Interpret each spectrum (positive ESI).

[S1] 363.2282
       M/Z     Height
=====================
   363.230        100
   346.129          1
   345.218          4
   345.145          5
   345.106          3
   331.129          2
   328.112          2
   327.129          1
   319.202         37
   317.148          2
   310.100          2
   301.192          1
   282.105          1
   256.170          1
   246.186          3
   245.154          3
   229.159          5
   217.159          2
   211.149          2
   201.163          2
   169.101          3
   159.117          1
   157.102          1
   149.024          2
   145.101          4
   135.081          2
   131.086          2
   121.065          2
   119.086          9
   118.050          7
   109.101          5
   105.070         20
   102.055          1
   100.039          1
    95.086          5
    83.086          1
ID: Ion formula probably C20H31N2O4+. Retention time: 3.3 min.
Peaks:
- 95.086 C7H11+
- 105.070 C8H9+
- 109.101 C8H13+
- 118.050 C4H8NO3+
- 119.086 C9H11+
- 121.065 C8H9O+
- 131.086 C10H11+
- 135.081 C9H11O+
- 145.101 C11H13+
- 149.024 C8H5O3+
- 169.101 C13H13+ loss of C7H18N2O4
- 201.163 C15H21+ loss of C5H10N2O4
- 211.149 C16H19+ loss of C4H12N2O4
- 217.159 C15H21O+ loss of C5H10N2O3
- 229.159 C16H21O+ loss of C4H10N2O3
- 245.154 C16H21O2+ loss of C4H10N2O2
- 246.186 C16H24NO+ loss of C4H7NO3
- 319.202 C18H27N2O3+ loss of C2H4O
- 345.218 C20H29N2O3+ loss of H2O
- 363.230 precursor

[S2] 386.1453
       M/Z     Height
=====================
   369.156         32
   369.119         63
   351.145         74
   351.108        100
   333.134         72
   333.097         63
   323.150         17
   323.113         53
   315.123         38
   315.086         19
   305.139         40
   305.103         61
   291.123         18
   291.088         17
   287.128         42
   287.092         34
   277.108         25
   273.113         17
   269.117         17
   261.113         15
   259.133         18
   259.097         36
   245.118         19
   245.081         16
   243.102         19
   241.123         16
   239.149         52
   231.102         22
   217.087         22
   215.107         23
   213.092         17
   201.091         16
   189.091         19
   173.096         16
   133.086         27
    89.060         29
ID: C17H24NO9+; most likely C17H20O9 as [M+NH4]+. No structure assigned. Retention time: 3.3 min.
Peaks:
- 89.060 C4H9O2+
- 133.086 C6H13O3+
- 173.096 C12H13O+
- 189.091 C12H13O2+ loss of C5H11NO7
- 201.091 C13H13O2+ loss of C4H11NO7
- 213.092 C14H13O2+ loss of C3H11NO7
- 215.107 C14H15O2+ loss of C3H9NO7
- 217.087 C13H13O3+ loss of C4H11NO6
- 231.102 C14H15O3+ loss of C3H9NO6
- 241.123 C16H17O2+ loss of CH7NO7
- 243.102 C15H15O3+ loss of C2H9NO6
- 245.081 C14H13O4+ loss of C3H11NO5
- 245.118 C15H17O3+ loss of C2H7NO6
- 259.097 C15H15O4+ loss of C2H9NO5
- 259.133 C16H19O3+ loss of CH5NO6
- 261.113 C15H17O4+ loss of C2H7NO5
- 273.113 C16H17O4+ loss of CH7NO5
- 277.108 C15H17O5+ loss of C2H7NO4
- 287.092 C16H15O5+ loss of CH9NO4
- 291.123 C16H19O5+ loss of CH5NO4
- 305.103 C16H17O6+ loss of CH7NO3
- 315.086 C17H15O6+ loss of H9NO3
- 323.113 C16H19O7+ loss of CH5NO2
- 333.097 C17H17O7+ loss of 2 H2O + NH3
- 351.108 C17H19O8+ loss of H2O + NH3
- 369.119 C17H21O9+ loss of NH3

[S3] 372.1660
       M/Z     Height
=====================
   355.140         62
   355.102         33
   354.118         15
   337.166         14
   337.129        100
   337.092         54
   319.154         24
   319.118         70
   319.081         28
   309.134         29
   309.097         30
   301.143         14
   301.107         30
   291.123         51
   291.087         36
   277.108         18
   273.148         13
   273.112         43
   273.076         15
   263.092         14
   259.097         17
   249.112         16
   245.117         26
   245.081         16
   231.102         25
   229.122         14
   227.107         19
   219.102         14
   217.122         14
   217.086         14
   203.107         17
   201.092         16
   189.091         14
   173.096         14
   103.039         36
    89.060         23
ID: C17H26NO8+; most likely C17H22O8 as [M+NH4]+. No structure assigned. Retention time: 3.3 min.
Peaks:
- 89.060 C4H9O2+
- 103.039 C4H7O3+
- 173.096 C12H13O+ loss of C5H13NO7
- 189.091 C12H13O2+ loss of C5H13NO6
- 201.092 C13H13O2+ loss of C4H13NO6
- 203.107 C13H15O2+ loss of C4H11NO6
- 217.122 C14H17O2+ loss of C3H9NO6
- 219.102 C13H15O3+ loss of C4H11NO5
- 227.107 C15H15O2+ loss of C2H11NO6
- 229.122 C15H17O2+ loss of C2H9NO6
- 231.102 C14H15O3+ loss of C3H11NO5
- 245.081 C14H13O4+ loss of C3H13NO4
- 245.117 C15H17O3+ loss of C2H9NO5
- 249.112 C14H17O4+ loss of C3H9NO4
- 259.097 C15H15O4+ loss of C2H11NO4
- 263.092 C14H15O5+ loss of C3H11NO3
- 273.076 C15H13O5+ loss of C2H13NO3
- 273.112 C16H17O4+ loss of CH9NO4
- 277.108 C15H17O5+ loss of C2H9NO3
- 291.087 C15H15O6+ loss of C2H11NO2
- 291.123 C16H19O5+ loss of CH7NO3
- 301.107 C17H17O5+ loss of H9NO3
- 309.097 C15H17O7+ loss of C2H9NO
- 309.134 C16H21O6+ loss of CH5NO2
- 319.118 C17H19O6+ loss of 2 H2O + NH3
- 337.129 C17H21O7+ loss of H2O + NH3
- 355.140 C17H23O8+ loss of NH3

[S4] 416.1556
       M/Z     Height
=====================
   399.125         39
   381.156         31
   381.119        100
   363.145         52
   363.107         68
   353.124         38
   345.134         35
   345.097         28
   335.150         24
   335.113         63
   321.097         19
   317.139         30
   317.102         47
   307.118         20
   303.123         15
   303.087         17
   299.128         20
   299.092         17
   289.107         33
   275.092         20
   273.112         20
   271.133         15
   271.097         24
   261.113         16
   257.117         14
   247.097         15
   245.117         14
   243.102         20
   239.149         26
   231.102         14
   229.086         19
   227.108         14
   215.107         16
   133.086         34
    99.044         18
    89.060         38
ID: C18H26NO10+; most likely C18H22O10 as [M+NH4]+. No structure assigned. Retention time: 3.3 min.
Peaks:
- 89.060 C4H9O2+
- 99.044 C5H7O2+
- 133.086 C6H13O3+
- 215.107 C14H15O2+
- 227.108 C15H15O2+ loss of C3H11NO8
- 231.102 C14H15O3+ loss of C4H11NO7
- 243.102 C15H15O3+ loss of C3H11NO7
- 245.117 C15H17O3+ loss of C3H9NO7
- 247.097 C14H15O4+ loss of C4H11NO6
- 257.117 C16H17O3+ loss of C2H9NO7
- 261.113 C15H17O4+ loss of C3H9NO6
- 271.097 C16H15O4+ loss of C2H11NO6
- 271.133 C17H19O3+ loss of CH7NO7
- 273.112 C16H17O4+ loss of C2H9NO6
- 275.092 C15H15O5+ loss of C3H11NO5
- 289.107 C16H17O5+ loss of C2H9NO5
- 299.092 C17H15O5+ loss of CH11NO5
- 303.087 C16H15O6+ loss of C2H11NO4
- 303.123 C17H19O5+ loss of CH7NO5
- 307.118 C16H19O6+ loss of C2H7NO4
- 317.102 C17H17O6+ loss of CH9NO4
- 321.097 C16H17O7+ loss of C2H9NO3
- 335.113 C17H19O7+ loss of CH7NO3
- 345.097 C18H17O7+ loss of H9NO3
- 353.124 C17H21O8+ loss of CH5NO2
- 363.107 C18H19O8+ loss of 2 H2O + NH3
- 381.119 C18H21O9+ loss of H2O + NH3

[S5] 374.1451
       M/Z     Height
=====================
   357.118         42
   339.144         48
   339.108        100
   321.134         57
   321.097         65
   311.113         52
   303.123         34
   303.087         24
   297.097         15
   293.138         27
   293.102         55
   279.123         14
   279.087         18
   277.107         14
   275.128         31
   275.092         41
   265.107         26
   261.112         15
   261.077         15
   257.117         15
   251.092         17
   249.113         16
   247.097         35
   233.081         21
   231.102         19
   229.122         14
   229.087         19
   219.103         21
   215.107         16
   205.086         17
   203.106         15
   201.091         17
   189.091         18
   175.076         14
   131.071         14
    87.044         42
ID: C16H24NO9+; most likely C16H20O9 as [M+NH4]+. No structure assigned. Retention time: 3.3 min.
Peaks:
- 87.044 C4H7O2+
- 131.071 C6H11O3+
- 175.076 C11H11O2+ loss of C5H13NO7
- 189.091 C12H13O2+ loss of C4H11NO7
- 201.091 C13H13O2+ loss of C3H11NO7
- 203.106 C13H15O2+ loss of C3H9NO7
- 205.086 C12H13O3+ loss of C4H11NO6
- 215.107 C14H15O2+ loss of C2H9NO7
- 219.103 C13H15O3+ loss of C3H9NO6
- 229.087 C14H13O3+ loss of C2H11NO6
- 229.122 C15H17O2+ loss of CH7NO7
- 231.102 C14H15O3+ loss of C2H9NO6
- 233.081 C13H13O4+ loss of C3H11NO5
- 247.097 C14H15O4+ loss of C2H9NO5
- 249.113 C14H17O4+ loss of C2H7NO5
- 251.092 C13H15O5+ loss of C3H9NO4
- 261.077 C14H13O5+ loss of C2H11NO4
- 261.112 C15H17O4+ loss of CH7NO5
- 265.107 C14H17O5+ loss of C2H7NO4
- 275.092 C15H15O5+ loss of CH9NO4
- 277.107 C15H17O5+ loss of CH7NO4
- 279.087 C14H15O6+ loss of C2H9NO3
- 279.123 C15H19O5+ loss of CH5NO4
- 293.102 C15H17O6+ loss of CH7NO3
- 297.097 C14H17O7+ loss of C2H7NO2
- 303.087 C16H15O6+ loss of H9NO3
- 311.113 C15H19O7+ loss of CH5NO2
- 321.097 C16H17O7+ loss of 2 H2O + NH3
- 339.108 C16H19O8+ loss of H2O + NH3
- 357.118 C16H21O9+ loss of NH3

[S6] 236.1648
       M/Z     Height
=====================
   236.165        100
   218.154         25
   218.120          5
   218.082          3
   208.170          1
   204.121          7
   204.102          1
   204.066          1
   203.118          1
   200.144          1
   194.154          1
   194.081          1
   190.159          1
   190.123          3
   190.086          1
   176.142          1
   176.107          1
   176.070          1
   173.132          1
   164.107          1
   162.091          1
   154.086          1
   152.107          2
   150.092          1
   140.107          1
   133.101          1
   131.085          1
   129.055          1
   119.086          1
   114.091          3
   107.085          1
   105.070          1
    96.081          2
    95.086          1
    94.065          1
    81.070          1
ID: Composition C14H22NO2+; not identified further. Retention time: 3.3 min.
Peaks:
- 96.081 C6H10N+ loss of C8H12O2
- 105.070 C8H9+ loss of C6H13NO2
- 114.091 C6H12NO+ loss of C8H10O
- 119.086 C9H11+ loss of C5H11NO2
- 152.107 C9H14NO+ loss of C5H8O
- 164.107 C10H14NO+ loss of C4H8O
- 190.123 C12H16NO+ loss of C2H6O
- 190.159 C13H20N+ loss of CH2O2
- 218.154 C14H20NO+ loss of H2O
- 236.165 precursor

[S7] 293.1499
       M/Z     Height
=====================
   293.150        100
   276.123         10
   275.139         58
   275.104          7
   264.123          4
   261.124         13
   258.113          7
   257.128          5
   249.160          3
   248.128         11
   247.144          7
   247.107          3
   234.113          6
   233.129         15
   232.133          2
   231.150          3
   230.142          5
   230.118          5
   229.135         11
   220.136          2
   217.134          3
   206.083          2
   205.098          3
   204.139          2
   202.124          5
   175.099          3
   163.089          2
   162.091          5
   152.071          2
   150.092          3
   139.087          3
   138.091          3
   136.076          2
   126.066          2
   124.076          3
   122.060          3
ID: Composition C15H21N2O4+; not identified further. Retention time: 3.3 min.
Peaks:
- 122.060 C7H8NO+ loss of C8H13NO3
- 124.076 C7H10NO+ loss of C8H11NO3
- 138.091 C8H12NO+ loss of C7H9NO3
- 139.087 C7H11N2O+ loss of C8H10O3
- 150.092 C9H12NO+ loss of C6H9NO3
- 152.071 C8H10NO2+ loss of C7H11NO2
- 162.091 C10H12NO+ loss of C5H9NO3
- 202.124 C13H16NO+ loss of C2H5NO3
- 204.139 C13H18NO+ loss of C2H3NO3
- 205.098 C11H13N2O2+ loss of C4H8O2
- 217.134 C13H17N2O+ loss of C2H4O3
- 229.135 C14H17N2O+ loss of CH2O2 + H2O
- 230.118 C14H16NO2+ loss of CH5NO2
- 231.150 C14H19N2O+ loss of CH2O3
- 233.129 C13H17N2O2+ loss of C2H4O2
- 234.113 C13H16NO3+ loss of C2H5NO
- 247.107 C13H15N2O3+ loss of C2H6O
- 247.144 C14H19N2O2+ loss of CH2O2
- 248.128 C14H18NO3+ loss of CH3NO
- 249.160 C14H21N2O2+ loss of CO2
- 257.128 C15H17N2O2+ loss of 2 H2O
- 258.113 C15H16NO3+ loss of H2O + NH3
- 261.124 C14H17N2O3+ loss of CH4O
- 264.123 C14H18NO4+ loss of CH3N
- 275.139 C15H19N2O3+ loss of H2O
- 276.123 C15H18NO4+ loss of NH3
- 293.150 precursor

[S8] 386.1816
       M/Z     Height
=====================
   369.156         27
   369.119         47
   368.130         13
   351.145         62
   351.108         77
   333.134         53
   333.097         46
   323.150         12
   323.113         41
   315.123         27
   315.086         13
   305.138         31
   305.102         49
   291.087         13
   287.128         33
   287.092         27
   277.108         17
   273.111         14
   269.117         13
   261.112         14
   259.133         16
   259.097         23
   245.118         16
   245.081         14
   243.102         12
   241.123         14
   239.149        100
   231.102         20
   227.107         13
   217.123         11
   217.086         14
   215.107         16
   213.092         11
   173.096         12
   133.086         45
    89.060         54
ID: C18H28NO8+; most likely C18H24O8 as [M+NH4]+. No structure assigned. Retention time: 3.3 min.
Peaks:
- 89.060 C4H9O2+
- 133.086 C6H13O3+
- 173.096 C12H13O+
- 217.123 C14H17O2+ loss of C4H11NO6
- 227.107 C15H15O2+ loss of C3H13NO6
- 239.149 C10H23O6+ loss of C8H5NO2
- 241.123 C16H17O2+ loss of C2H11NO6
- 243.102 C15H15O3+ loss of C3H13NO5
- 245.118 C15H17O3+ loss of C3H11NO5
- 259.097 C15H15O4+ loss of C3H13NO4
- 259.133 C16H19O3+ loss of C2H9NO5
- 261.112 C15H17O4+ loss of C3H11NO4
- 269.117 C17H17O3+ loss of CH11NO5
- 277.108 C15H17O5+ loss of C3H11NO3
- 287.092 C16H15O5+ loss of C2H13NO3
- 287.128 C17H19O4+ loss of CH9NO4
- 291.087 C15H15O6+ loss of C3H13NO2
- 305.102 C16H17O6+ loss of C2H11NO2
- 305.138 C17H21O5+ loss of CH7NO3
- 315.123 C18H19O5+ loss of H9NO3
- 323.113 C16H19O7+ loss of C2H9NO
- 323.150 C17H23O6+ loss of CH5NO2
- 333.134 C18H21O6+ loss of 2 H2O + NH3
- 351.145 C18H23O7+ loss of H2O + NH3

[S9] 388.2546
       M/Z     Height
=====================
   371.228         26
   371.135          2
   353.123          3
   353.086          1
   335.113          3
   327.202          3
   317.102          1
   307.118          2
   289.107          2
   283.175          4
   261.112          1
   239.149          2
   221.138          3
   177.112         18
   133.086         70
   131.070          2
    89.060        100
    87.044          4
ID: [M+NH4]+ of C16H34O9: Octaethylene glycol, OCCOCCOCCOCCOCCOCCOCCOCCO. Retention time: 3.4 min.
Structure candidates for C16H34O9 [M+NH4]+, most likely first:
- Octaethylene glycol, OCCOCCOCCOCCOCCOCCOCCOCCO, p=0.91
- none of these, p=0.09
Peaks:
- 87.044 C4H7O2+
- 89.060 C4H9O2+
- 133.086 C6H13O3+
- 177.112 C8H17O4+
- 371.228 C16H35O9+ loss of NH3

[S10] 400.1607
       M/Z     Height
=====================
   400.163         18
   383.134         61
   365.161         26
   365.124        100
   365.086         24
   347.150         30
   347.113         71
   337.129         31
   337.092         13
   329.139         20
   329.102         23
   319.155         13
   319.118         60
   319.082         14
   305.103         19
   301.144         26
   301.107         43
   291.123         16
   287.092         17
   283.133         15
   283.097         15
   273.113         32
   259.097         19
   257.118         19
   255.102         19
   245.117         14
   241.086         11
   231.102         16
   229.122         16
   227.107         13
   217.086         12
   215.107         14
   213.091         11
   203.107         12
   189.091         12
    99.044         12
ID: Composition C18H26NO9+; not identified further. Retention time: 3.4 min.
Peaks:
- 99.044 C5H7O2+
- 189.091 C12H13O2+
- 203.107 C13H15O2+ loss of C5H11NO7
- 213.091 C14H13O2+ loss of C4H13NO7
- 215.107 C14H15O2+ loss of C4H11NO7
- 217.086 C13H13O3+ loss of C5H13NO6
- 227.107 C15H15O2+ loss of C3H11NO7
- 229.122 C15H17O2+ loss of C3H9NO7
- 231.102 C14H15O3+ loss of C4H11NO6
- 241.086 C15H13O3+ loss of C3H13NO6
- 245.117 C15H17O3+ loss of C3H9NO6
- 255.102 C16H15O3+ loss of C2H11NO6
- 257.118 C16H17O3+ loss of C2H9NO6
- 259.097 C15H15O4+ loss of C3H11NO5
- 273.113 C16H17O4+ loss of C2H9NO5
- 283.097 C17H15O4+ loss of CH11NO5
- 287.092 C16H15O5+ loss of C2H11NO4
- 291.123 C16H19O5+ loss of C2H7NO4
- 301.107 C17H17O5+ loss of CH9NO4
- 305.103 C16H17O6+ loss of C2H9NO3
- 319.082 C16H15O7+ loss of C2H11NO2
- 319.118 C17H19O6+ loss of CH7NO3
- 329.102 C18H17O6+ loss of H9NO3
- 337.092 C16H17O8+ loss of C2H9NO
- 337.129 C17H21O7+ loss of CH5NO2
- 347.113 C18H19O7+ loss of 2 H2O + NH3
- 365.124 C18H21O8+ loss of H2O + NH3
- 383.134 C18H23O9+ loss of NH3
- 400.163 precursor

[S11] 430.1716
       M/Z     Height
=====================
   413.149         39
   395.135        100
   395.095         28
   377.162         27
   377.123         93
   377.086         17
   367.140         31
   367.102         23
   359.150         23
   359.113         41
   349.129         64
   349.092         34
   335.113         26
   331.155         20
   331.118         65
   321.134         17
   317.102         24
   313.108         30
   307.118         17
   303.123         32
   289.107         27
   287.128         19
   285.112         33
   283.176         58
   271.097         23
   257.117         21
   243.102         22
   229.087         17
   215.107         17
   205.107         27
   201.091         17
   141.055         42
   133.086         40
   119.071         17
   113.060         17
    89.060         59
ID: C19H28NO10+; most likely C19H24O10 as [M+NH4]+. No structure assigned. Retention time: 3.4 min.
Peaks:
- 89.060 C4H9O2+
- 113.060 C6H9O2+
- 119.071 C5H11O3+
- 133.086 C6H13O3+
- 141.055 C7H9O3+
- 201.091 C13H13O2+
- 205.107 C9H17O5+
- 215.107 C14H15O2+
- 229.087 C14H13O3+
- 257.117 C16H17O3+ loss of C3H11NO7
- 271.097 C16H15O4+ loss of C3H13NO6
- 285.112 C17H17O4+ loss of C2H11NO6
- 287.128 C17H19O4+ loss of C2H9NO6
- 289.107 C16H17O5+ loss of C3H11NO5
- 303.123 C17H19O5+ loss of C2H9NO5
- 307.118 C16H19O6+ loss of C3H9NO4
- 313.108 C18H17O5+ loss of CH11NO5
- 317.102 C17H17O6+ loss of C2H11NO4
- 321.134 C17H21O6+ loss of C2H7NO4
- 331.118 C18H19O6+ loss of CH9NO4
- 335.113 C17H19O7+ loss of C2H9NO3
- 349.092 C17H17O8+ loss of C2H11NO2
- 349.129 C18H21O7+ loss of CH7NO3
- 359.113 C19H19O7+ loss of H9NO3
- 367.102 C17H19O9+ loss of C2H9NO
- 367.140 C18H23O8+ loss of CH5NO2
- 377.123 C19H21O8+ loss of 2 H2O + NH3
- 395.135 C19H23O9+ loss of H2O + NH3

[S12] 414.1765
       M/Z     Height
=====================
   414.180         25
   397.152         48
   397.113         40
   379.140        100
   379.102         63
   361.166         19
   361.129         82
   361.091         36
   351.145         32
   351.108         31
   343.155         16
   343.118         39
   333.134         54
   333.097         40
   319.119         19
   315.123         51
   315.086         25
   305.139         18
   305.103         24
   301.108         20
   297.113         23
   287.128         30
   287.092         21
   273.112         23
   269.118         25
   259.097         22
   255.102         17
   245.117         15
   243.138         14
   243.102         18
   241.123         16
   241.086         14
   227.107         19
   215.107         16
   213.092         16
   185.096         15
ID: C19H28NO9+; most likely C19H24O9 as [M+NH4]+. No structure assigned. Retention time: 3.4 min.
Peaks:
- 185.096 C13H13O+
- 213.092 C14H13O2+
- 215.107 C14H15O2+ loss of C5H13NO7
- 227.107 C15H15O2+ loss of C4H13NO7
- 241.123 C16H17O2+ loss of C3H11NO7
- 243.138 C16H19O2+ loss of C3H9NO7
- 245.117 C15H17O3+ loss of C4H11NO6
- 255.102 C16H15O3+ loss of C3H13NO6
- 269.118 C17H17O3+ loss of C2H11NO6
- 273.112 C16H17O4+ loss of C3H11NO5
- 287.092 C16H15O5+ loss of C3H13NO4
- 287.128 C17H19O4+ loss of C2H9NO5
- 297.113 C18H17O4+ loss of CH11NO5
- 301.108 C17H17O5+ loss of C2H11NO4
- 305.103 C16H17O6+ loss of C3H11NO3
- 305.139 C17H21O5+ loss of C2H7NO4
- 315.086 C17H15O6+ loss of C2H13NO3
- 315.123 C18H19O5+ loss of CH9NO4
- 319.119 C17H19O6+ loss of C2H9NO3
- 333.097 C17H17O7+ loss of C2H11NO2
- 333.134 C18H21O6+ loss of CH7NO3
- 343.118 C19H19O6+ loss of H9NO3
- 351.108 C17H19O8+ loss of C2H9NO
- 351.145 C18H23O7+ loss of CH5NO2
- 361.129 C19H21O7+ loss of 2 H2O + NH3
- 379.140 C19H23O8+ loss of H2O + NH3
- 414.180 precursor

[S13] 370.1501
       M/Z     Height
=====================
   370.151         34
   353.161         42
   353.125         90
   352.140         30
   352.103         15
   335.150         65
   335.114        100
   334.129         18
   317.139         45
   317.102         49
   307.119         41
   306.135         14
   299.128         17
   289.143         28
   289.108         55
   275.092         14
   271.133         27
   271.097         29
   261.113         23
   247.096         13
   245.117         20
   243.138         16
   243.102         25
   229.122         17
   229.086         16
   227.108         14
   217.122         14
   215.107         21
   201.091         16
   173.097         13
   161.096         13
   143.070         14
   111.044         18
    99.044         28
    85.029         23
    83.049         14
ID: Composition C17H24NO8+; not identified further. Retention time: 3.4 min.
Peaks:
- 83.049 C5H7O+
- 85.029 C4H5O2+
- 99.044 C5H7O2+
- 111.044 C6H7O2+
- 143.070 C7H11O3+
- 161.096 C11H13O+
- 173.097 C12H13O+ loss of C5H11NO7
- 201.091 C13H13O2+ loss of C4H11NO6
- 215.107 C14H15O2+ loss of C3H9NO6
- 217.122 C14H17O2+ loss of C3H7NO6
- 227.108 C15H15O2+ loss of C2H9NO6
- 229.086 C14H13O3+ loss of C3H11NO5
- 229.122 C15H17O2+ loss of C2H7NO6
- 243.102 C15H15O3+ loss of C2H9NO5
- 243.138 C16H19O2+ loss of CH5NO6
- 245.117 C15H17O3+ loss of C2H7NO5
- 247.096 C14H15O4+ loss of C3H9NO4
- 261.113 C15H17O4+ loss of C2H7NO4
- 271.097 C16H15O4+ loss of CH9NO4
- 275.092 C15H15O5+ loss of C2H9NO3
- 289.108 C16H17O5+ loss of CH7NO3
- 317.102 C17H17O6+ loss of 2 H2O + NH3
- 334.129 C17H20NO6+ loss of 2 H2O
- 335.114 C17H19O7+ loss of H2O + NH3
- 352.140 C17H22NO7+ loss of H2O
- 370.151 precursor

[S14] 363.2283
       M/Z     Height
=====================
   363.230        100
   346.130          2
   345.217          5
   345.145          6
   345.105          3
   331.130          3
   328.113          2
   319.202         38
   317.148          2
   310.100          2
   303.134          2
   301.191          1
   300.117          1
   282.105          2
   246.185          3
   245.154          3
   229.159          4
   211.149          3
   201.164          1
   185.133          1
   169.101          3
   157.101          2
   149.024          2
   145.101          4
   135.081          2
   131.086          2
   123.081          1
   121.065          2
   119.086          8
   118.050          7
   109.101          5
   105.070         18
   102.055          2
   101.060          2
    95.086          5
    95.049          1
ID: Composition C20H31N2O4+; not identified further. Retention time: 3.4 min.
Peaks:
- 95.086 C7H11+
- 101.060 C5H9O2+
- 102.055 C4H8NO2+
- 105.070 C8H9+
- 109.101 C8H13+
- 118.050 C4H8NO3+
- 119.086 C9H11+
- 121.065 C8H9O+
- 131.086 C10H11+
- 135.081 C9H11O+
- 145.101 C11H13+
- 149.024 C8H5O3+
- 157.101 C12H13+
- 169.101 C13H13+ loss of C7H18N2O4
- 211.149 C16H19+ loss of C4H12N2O4
- 229.159 C16H21O+ loss of C4H10N2O3
- 245.154 C16H21O2+ loss of C4H10N2O2
- 246.185 C16H24NO+ loss of C4H7NO3
- 319.202 C18H27N2O3+ loss of C2H4O
- 345.217 C20H29N2O3+ loss of H2O
- 363.230 precursor

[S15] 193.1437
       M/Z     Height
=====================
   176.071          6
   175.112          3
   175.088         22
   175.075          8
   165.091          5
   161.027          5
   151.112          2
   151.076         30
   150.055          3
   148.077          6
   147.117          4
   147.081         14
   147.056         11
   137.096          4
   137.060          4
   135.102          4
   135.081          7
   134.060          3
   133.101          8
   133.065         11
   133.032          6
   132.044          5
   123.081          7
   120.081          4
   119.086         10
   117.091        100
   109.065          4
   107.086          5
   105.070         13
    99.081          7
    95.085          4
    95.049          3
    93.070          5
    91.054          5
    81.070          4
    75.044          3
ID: C9H21O4+; most likely C9H20O4 as [M+H]+. No structure assigned. Retention time: 3.4 min.
Peaks:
- 91.054 C7H7+ loss of C2H14O4
- 93.070 C7H9+ loss of C2H12O4
- 99.081 C6H11O+ loss of C3H10O3
- 105.070 C8H9+ loss of CH12O4
- 107.086 C8H11+ loss of CH10O4
- 109.065 C7H9O+ loss of C2H12O3
- 117.091 C6H13O2+ loss of C3H8O2
- 123.081 C8H11O+ loss of CH10O3

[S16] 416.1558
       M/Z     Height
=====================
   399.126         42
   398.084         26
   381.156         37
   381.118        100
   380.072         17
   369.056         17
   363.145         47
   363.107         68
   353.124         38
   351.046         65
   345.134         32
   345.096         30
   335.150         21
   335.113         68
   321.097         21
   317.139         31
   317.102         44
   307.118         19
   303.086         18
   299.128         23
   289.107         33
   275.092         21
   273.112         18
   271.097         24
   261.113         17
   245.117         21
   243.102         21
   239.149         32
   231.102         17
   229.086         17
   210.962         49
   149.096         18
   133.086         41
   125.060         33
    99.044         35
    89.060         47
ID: C18H26NO10+; most likely C18H22O10 as [M+NH4]+. No structure assigned. Retention time: 3.4 min.
Peaks:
- 89.060 C4H9O2+
- 99.044 C5H7O2+
- 125.060 C7H9O2+
- 133.086 C6H13O3+
- 149.096 C10H13O+
- 231.102 C14H15O3+ loss of C4H11NO7
- 243.102 C15H15O3+ loss of C3H11NO7
- 245.117 C15H17O3+ loss of C3H9NO7
- 261.113 C15H17O4+ loss of C3H9NO6
- 271.097 C16H15O4+ loss of C2H11NO6
- 273.112 C16H17O4+ loss of C2H9NO6
- 275.092 C15H15O5+ loss of C3H11NO5
- 289.107 C16H17O5+ loss of C2H9NO5
- 303.086 C16H15O6+ loss of C2H11NO4
- 307.118 C16H19O6+ loss of C2H7NO4
- 317.102 C17H17O6+ loss of CH9NO4
- 321.097 C16H17O7+ loss of C2H9NO3
- 335.113 C17H19O7+ loss of CH7NO3
- 345.096 C18H17O7+ loss of H9NO3
- 353.124 C17H21O8+ loss of CH5NO2
- 363.107 C18H19O8+ loss of 2 H2O + NH3
- 381.118 C18H21O9+ loss of H2O + NH3

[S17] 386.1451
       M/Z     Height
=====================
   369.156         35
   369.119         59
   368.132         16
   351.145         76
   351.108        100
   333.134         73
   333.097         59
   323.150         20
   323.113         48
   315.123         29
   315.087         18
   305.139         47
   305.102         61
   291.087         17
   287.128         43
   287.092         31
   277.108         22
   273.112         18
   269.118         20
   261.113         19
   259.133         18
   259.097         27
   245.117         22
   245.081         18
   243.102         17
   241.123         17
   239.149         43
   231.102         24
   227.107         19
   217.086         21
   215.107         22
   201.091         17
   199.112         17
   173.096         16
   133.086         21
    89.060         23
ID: C17H24NO9+; most likely C17H20O9 as [M+NH4]+. No structure assigned. Retention time: 3.4 min.
Peaks:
- 89.060 C4H9O2+
- 133.086 C6H13O3+
- 173.096 C12H13O+
- 199.112 C14H15O+ loss of C3H9NO8
- 201.091 C13H13O2+ loss of C4H11NO7
- 215.107 C14H15O2+ loss of C3H9NO7
- 217.086 C13H13O3+ loss of C4H11NO6
- 227.107 C15H15O2+ loss of C2H9NO7
- 231.102 C14H15O3+ loss of C3H9NO6
- 241.123 C16H17O2+ loss of CH7NO7
- 243.102 C15H15O3+ loss of C2H9NO6
- 245.081 C14H13O4+ loss of C3H11NO5
- 245.117 C15H17O3+ loss of C2H7NO6
- 259.097 C15H15O4+ loss of C2H9NO5
- 259.133 C16H19O3+ loss of CH5NO6
- 261.113 C15H17O4+ loss of C2H7NO5
- 273.112 C16H17O4+ loss of CH7NO5
- 277.108 C15H17O5+ loss of C2H7NO4
- 287.092 C16H15O5+ loss of CH9NO4
- 291.087 C15H15O6+ loss of C2H9NO3
- 305.102 C16H17O6+ loss of CH7NO3
- 315.087 C17H15O6+ loss of H9NO3
- 323.113 C16H19O7+ loss of CH5NO2
- 333.097 C17H17O7+ loss of 2 H2O + NH3
- 351.108 C17H19O8+ loss of H2O + NH3
- 369.119 C17H21O9+ loss of NH3

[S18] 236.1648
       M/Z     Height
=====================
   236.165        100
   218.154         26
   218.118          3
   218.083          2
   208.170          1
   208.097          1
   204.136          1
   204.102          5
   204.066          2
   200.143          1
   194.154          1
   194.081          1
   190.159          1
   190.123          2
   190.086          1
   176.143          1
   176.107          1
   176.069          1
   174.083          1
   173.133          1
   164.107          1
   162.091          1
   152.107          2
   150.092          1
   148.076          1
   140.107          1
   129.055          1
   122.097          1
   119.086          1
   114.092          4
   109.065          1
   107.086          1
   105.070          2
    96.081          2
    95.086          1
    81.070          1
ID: Composition C14H22NO2+; not identified further. Retention time: 3.4 min.
Peaks:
- 96.081 C6H10N+ loss of C8H12O2
- 105.070 C8H9+ loss of C6H13NO2
- 114.092 C6H12NO+ loss of C8H10O
- 152.107 C9H14NO+ loss of C5H8O
- 164.107 C10H14NO+ loss of C4H8O
- 176.107 C11H14NO+ loss of C3H8O
- 190.123 C12H16NO+ loss of C2H6O
- 208.170 C13H22NO+ loss of CO
- 218.154 C14H20NO+ loss of H2O
- 236.165 precursor

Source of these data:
Source given for the study: Ocean Environmental Samples
Mass spectrometer: Q Exactive
Method: Q Exactive LC-MS
Project: 220420 PlumesBlooms EnvMetabOrbi
Accession: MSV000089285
